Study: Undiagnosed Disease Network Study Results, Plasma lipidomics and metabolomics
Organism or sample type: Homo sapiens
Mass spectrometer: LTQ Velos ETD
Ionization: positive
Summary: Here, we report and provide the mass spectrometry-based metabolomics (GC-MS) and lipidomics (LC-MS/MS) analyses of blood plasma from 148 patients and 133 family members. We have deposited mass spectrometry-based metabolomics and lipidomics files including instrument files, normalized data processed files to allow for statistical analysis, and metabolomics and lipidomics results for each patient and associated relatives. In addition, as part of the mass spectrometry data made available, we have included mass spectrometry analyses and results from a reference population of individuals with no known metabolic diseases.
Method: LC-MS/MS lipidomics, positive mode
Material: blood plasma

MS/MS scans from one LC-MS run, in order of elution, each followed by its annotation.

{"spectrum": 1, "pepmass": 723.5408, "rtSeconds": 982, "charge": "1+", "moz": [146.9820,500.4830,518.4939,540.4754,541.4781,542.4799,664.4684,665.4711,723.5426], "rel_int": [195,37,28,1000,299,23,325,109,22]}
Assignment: Likely formula C39H77N2O6P ([M+Na]+, ion C39H77N2NaO6P+). Class: Sphingolipids. Estimated probability 0.99.
Peak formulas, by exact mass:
m/z 146.9820 C2H5NaO4P+
m/z 664.4684 C36H68NNaO6P+ loss of C3H9N
m/z 723.5426 precursor

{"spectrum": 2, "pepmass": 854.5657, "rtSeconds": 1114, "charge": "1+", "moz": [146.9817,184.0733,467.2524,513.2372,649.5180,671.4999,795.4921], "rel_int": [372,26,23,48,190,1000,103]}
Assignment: Likely formula C48H82NO8P ([M+Na]+, ion C48H82NNaO8P+). Estimated probability 0.91.
Peak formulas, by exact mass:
m/z 146.9817 C2H5NaO4P+
m/z 513.2372 C27H39NaO6P+
m/z 795.4921 C45H73NaO8P+ loss of C3H9N

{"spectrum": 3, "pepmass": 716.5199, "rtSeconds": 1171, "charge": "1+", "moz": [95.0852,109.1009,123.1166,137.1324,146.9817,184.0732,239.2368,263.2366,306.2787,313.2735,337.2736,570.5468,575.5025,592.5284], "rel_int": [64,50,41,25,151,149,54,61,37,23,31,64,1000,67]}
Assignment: Ion formula C39H75NO8P+; adduct and structure open. Estimated probability 1.00.
Peak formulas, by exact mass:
m/z 95.0852 C7H11+
m/z 109.1009 C8H13+
m/z 123.1166 C9H15+
m/z 184.0732 C5H15NO4P+
m/z 239.2368 C16H31O+
m/z 263.2366 C18H31O+
m/z 570.5468 C35H72NO4+ loss of C4H3O4P
m/z 575.5025 C37H67O4+ loss of C2H8NO4P
m/z 592.5284 C37H70NO4+ loss of C2H5O4P

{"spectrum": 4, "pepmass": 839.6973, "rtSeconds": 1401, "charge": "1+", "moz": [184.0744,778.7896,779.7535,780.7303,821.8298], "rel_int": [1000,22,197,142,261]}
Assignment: Lipid: SM 44:3;O2 (C49H95N2O6P, [M+H]+).
Peak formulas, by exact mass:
m/z 184.0744 C12H10NO+

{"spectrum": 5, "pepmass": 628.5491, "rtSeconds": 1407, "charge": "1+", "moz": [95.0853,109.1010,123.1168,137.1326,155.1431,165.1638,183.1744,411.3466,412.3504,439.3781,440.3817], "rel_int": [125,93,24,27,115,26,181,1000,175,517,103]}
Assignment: Level 3: TG 34:0 | C37H70O6 | [M+NH4]+. Sum composition; the individual chains are not resolved.
Peak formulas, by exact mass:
m/z 95.0853 C7H11+
m/z 109.1010 C8H13+
m/z 155.1431 C10H19O+
m/z 183.1744 C12H23O+
m/z 411.3466 C25H47O4+
m/z 439.3781 C27H51O4+ loss of C10H23NO2

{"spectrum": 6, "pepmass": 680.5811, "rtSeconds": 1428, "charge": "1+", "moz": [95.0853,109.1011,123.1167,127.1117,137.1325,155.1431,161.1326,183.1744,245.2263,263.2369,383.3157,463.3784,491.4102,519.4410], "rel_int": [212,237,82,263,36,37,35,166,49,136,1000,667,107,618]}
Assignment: Level 3: TG 38:2 | C41H74O6 | [M+NH4]+.
Peak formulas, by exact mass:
m/z 95.0853 C7H11+
m/z 109.1011 C8H13+
m/z 123.1167 C9H15+
m/z 127.1117 C8H15O+
m/z 183.1744 C12H23O+
m/z 245.2263 C18H29+
m/z 263.2369 C18H31O+
m/z 383.3157 C23H43O4+
m/z 463.3784 C29H51O4+
m/z 491.4102 C31H55O4+ loss of C10H23NO2
m/z 519.4410 C33H59O4+ loss of C8H19NO2

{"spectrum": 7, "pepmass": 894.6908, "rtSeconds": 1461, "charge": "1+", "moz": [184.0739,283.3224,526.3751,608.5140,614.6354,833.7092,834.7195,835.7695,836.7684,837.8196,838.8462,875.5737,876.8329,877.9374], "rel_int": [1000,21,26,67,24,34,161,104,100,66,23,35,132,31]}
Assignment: [M+H]+ of PC 44:4, C52H96NO8P (rule-based lipid annotation).
Peak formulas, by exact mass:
m/z 184.0739 C5H15NO4P+
m/z 608.5140 C37H71NO3P+

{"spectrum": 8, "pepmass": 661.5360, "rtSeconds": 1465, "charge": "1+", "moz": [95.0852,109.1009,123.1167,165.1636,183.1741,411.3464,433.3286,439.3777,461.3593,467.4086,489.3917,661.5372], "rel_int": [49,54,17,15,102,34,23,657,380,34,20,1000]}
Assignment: Best ion formula, uncertain: C39H74NaO6+.
Peak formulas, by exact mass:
m/z 95.0852 C7H11+
m/z 109.1009 C8H13+
m/z 183.1741 C12H23O+
m/z 411.3464 C25H47O4+
m/z 439.3777 C27H51O4+
m/z 461.3593 C27H50NaO4+
m/z 661.5372 precursor

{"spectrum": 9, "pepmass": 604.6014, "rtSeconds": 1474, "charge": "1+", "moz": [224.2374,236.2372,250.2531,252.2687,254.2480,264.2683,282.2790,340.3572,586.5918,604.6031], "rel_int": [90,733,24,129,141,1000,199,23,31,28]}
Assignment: Fragments are those of a ceramide. Mass fits Cer 40:1;O2, C40H79NO3, as [M+H-H2O]+. Only the total of carbons and double bonds is known.
Peak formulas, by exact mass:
m/z 224.2374 C15H30N+
m/z 236.2372 C16H30N+
m/z 252.2687 C17H34N+
m/z 254.2480 C16H32NO+
m/z 264.2683 C18H34N+
m/z 282.2790 C18H36NO+
m/z 604.6031 precursor

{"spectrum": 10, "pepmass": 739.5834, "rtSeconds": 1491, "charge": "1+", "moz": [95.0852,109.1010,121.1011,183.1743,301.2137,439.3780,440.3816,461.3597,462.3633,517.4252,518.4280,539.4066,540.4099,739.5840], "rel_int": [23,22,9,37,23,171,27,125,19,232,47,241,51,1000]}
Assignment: Likely formula C45H80O6 ([M+Na]+, ion C45H80NaO6+). Class: Glycerolipids. Estimated probability 0.97.
Peak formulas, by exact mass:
m/z 95.0852 C7H11+
m/z 109.1010 C8H13+
m/z 183.1743 C12H23O+
m/z 301.2137 C18H30NaO2+
m/z 439.3780 C27H51O4+
m/z 517.4252 C33H57O4+
m/z 539.4066 C33H56NaO4+
m/z 739.5840 precursor

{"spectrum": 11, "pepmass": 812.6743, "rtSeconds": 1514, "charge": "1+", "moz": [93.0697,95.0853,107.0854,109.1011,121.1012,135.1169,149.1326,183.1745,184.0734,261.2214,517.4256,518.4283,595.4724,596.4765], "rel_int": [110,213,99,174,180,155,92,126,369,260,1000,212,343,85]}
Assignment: Lipid: TG 48:6 (C51H86O6, [M+NH4]+).
Peak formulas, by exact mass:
m/z 93.0697 C7H9+
m/z 95.0853 C7H11+
m/z 107.0854 C8H11+
m/z 109.1011 C8H13+
m/z 121.1012 C9H13+
m/z 135.1169 C10H15+
m/z 149.1326 C11H17+
m/z 183.1745 C12H23O+
m/z 261.2214 C18H29O+
m/z 517.4256 C33H57O4+
m/z 595.4724 C39H63O4+

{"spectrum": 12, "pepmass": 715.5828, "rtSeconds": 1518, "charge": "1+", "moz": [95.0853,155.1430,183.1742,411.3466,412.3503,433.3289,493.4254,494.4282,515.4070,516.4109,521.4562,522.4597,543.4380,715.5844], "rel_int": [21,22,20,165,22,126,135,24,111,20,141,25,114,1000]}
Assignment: Likely formula C43H80O6 ([M+Na]+, ion C43H80NaO6+). Estimated probability 0.99.
Peak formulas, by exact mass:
m/z 95.0853 C7H11+
m/z 155.1430 C10H19O+
m/z 183.1742 C12H23O+
m/z 411.3466 C25H47O4+
m/z 493.4254 C31H57O4+
m/z 515.4070 C31H56NaO4+
m/z 521.4562 C33H61O4+ loss of C10H19NaO2
m/z 543.4380 C33H60NaO4+ loss of C10H20O2
m/z 715.5844 precursor

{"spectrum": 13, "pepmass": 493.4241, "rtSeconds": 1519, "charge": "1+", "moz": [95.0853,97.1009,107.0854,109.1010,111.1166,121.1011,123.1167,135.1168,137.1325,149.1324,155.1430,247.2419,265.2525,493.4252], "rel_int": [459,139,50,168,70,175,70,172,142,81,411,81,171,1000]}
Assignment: Ion formula C31H57O4+; adduct and structure open. Class: Glycerolipids. Estimated probability 0.98.
Peak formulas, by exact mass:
m/z 95.0853 C7H11+
m/z 97.1009 C7H13+
m/z 107.0854 C8H11+
m/z 109.1010 C8H13+
m/z 111.1166 C8H15+
m/z 121.1011 C9H13+
m/z 123.1167 C9H15+
m/z 135.1168 C10H15+
m/z 137.1325 C10H17+
m/z 149.1324 C11H17+
m/z 155.1430 C10H19O+
m/z 247.2419 C18H31+
m/z 265.2525 C18H33O+
m/z 493.4252 precursor

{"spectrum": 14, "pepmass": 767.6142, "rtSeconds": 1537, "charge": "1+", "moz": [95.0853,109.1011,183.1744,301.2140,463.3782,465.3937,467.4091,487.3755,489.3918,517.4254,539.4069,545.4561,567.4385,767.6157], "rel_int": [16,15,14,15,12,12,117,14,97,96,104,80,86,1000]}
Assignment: Likely formula C47H84O6 ([M+Na]+, ion C47H84NaO6+). Estimated probability 0.99.
Peak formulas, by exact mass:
m/z 95.0853 C7H11+
m/z 109.1011 C8H13+
m/z 183.1744 C12H23O+
m/z 301.2140 C18H30NaO2+
m/z 463.3782 C29H51O4+
m/z 465.3937 C29H53O4+
m/z 467.4091 C29H55O4+
m/z 517.4254 C33H57O4+
m/z 539.4069 C33H56NaO4+
m/z 545.4561 C35H61O4+
m/z 567.4385 C35H60NaO4+
m/z 767.6157 precursor

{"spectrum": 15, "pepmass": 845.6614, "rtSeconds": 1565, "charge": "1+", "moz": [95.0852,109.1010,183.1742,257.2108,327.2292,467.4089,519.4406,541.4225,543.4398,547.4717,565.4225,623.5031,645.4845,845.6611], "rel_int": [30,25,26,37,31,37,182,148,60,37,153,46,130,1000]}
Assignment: Best ion formula, uncertain: C53H90NaO6+.
Peak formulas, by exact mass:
m/z 95.0852 C7H11+
m/z 109.1010 C8H13+
m/z 183.1742 C12H23O+
m/z 257.2108 C15H29O3+
m/z 327.2292 C20H32NaO2+
m/z 467.4089 C29H55O4+
m/z 519.4406 C33H59O4+
m/z 547.4717 C35H63O4+
m/z 645.4845 C41H66NaO4+
m/z 845.6611 precursor

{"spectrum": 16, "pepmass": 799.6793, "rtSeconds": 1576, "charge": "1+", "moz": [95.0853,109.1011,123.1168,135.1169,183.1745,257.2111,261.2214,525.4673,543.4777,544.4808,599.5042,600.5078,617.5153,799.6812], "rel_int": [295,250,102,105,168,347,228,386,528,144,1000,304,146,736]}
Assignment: Likely formula C51H90O6 ([M+H]+, ion C51H91O6+). Class: Glycerolipids. Estimated probability 0.92.
Peak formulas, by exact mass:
m/z 95.0853 C7H11+
m/z 109.1011 C8H13+
m/z 123.1168 C9H15+
m/z 135.1169 C10H15+
m/z 183.1745 C12H23O+
m/z 257.2111 C15H29O3+
m/z 261.2214 C18H29O+
m/z 525.4673 C36H61O2+
m/z 543.4777 C36H63O3+
m/z 599.5042 C39H67O4+
m/z 617.5153 C39H69O5+ loss of C12H22O
m/z 799.6812 precursor

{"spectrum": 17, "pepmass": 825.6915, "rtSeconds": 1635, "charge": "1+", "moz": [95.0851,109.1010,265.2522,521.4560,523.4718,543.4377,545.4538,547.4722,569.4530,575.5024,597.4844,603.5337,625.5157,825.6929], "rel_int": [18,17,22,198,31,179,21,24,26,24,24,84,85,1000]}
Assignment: Likely formula C51H94O6 ([M+Na]+, ion C51H94NaO6+). Class: Glycerolipids. Estimated probability 0.95.
Peak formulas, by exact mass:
m/z 95.0851 C7H11+
m/z 109.1010 C8H13+
m/z 265.2522 C18H33O+
m/z 521.4560 C33H61O4+
m/z 523.4718 C33H63O4+
m/z 547.4722 C35H63O4+
m/z 569.4530 C35H62NaO4+
m/z 597.4844 C37H66NaO4+
m/z 625.5157 C39H70NaO4+
m/z 825.6929 precursor

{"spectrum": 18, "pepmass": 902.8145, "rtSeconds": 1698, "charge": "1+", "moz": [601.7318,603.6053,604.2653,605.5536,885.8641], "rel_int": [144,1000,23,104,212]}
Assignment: Best ion formula, uncertain: C57H108NO6+.
Peak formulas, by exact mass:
m/z 603.6053 C41H79O2+
